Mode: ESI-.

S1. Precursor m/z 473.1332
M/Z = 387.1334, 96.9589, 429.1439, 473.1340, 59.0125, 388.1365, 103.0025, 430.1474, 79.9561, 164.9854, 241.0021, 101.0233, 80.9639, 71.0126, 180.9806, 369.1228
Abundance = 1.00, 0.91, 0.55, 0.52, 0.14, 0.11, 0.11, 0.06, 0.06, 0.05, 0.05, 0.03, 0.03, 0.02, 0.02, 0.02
assignment = C14H27O10S- loss of C3H2O3, -, C16H29O11S- loss of CO2, C17H29O13S- (precursor), -, -, -, -, -, -, C6H9O8S-, -, -, -, -, -
Assignment: Ion C17H29O13S-, likely [M-H]- of C17H30O13S; structure open. Confidence 0.98. CE 27.5.

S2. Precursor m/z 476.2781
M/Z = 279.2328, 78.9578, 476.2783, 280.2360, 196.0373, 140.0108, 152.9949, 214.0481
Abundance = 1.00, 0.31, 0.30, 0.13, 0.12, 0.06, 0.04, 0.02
assignment = C18H31O2-, -, C23H43NO7P- (precursor), -, C5H11NO5P-, -, -, -
Assignment: Fragments are those of a lysophosphatidylethanolamine. Mass fits LPE 18:2, C23H44NO7P, as [M-H]-. Double-bond position and branching are not determined. CE 27.5.

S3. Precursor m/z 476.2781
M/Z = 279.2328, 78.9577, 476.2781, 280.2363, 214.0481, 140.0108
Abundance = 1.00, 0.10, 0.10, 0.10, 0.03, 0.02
assignment = C18H31O2-, -, C23H43NO7P- (precursor), -, -, -
Assignment: LPE 18:2, C23H44NO7P, [M-H]-; lysophosphatidylethanolamine by its class-specific fragments. Double-bond position and branching are not determined. CE 27.5.

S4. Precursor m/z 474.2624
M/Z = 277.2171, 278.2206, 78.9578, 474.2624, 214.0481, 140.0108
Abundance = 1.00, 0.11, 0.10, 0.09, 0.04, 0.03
assignment = C18H29O2-, -, -, C23H41NO7P- (precursor), -, -
Assignment: Level 3: LPE 18:3 | C23H42NO7P | [M-H]-. CE 27.5.

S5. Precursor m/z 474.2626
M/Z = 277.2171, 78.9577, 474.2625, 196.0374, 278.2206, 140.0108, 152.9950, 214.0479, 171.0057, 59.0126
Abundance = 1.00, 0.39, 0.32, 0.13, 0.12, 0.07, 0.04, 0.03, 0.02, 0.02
assignment = C18H29O2-, -, C23H41NO7P- (precursor), C5H11NO5P-, -, -, -, -, -, -
Assignment: Fragments are those of a lysophosphatidylethanolamine. Mass fits LPE 18:3, C23H42NO7P, as [M-H]-. The chain is known only by its carbons and double bonds. CE 27.5.

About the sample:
Organism listed for the study: Oenanthe javanica
Mass spectrometer: Q Exactive
Data set: Reference metabolome of Oenanthe javanica, several tissues, redundant spectra removed
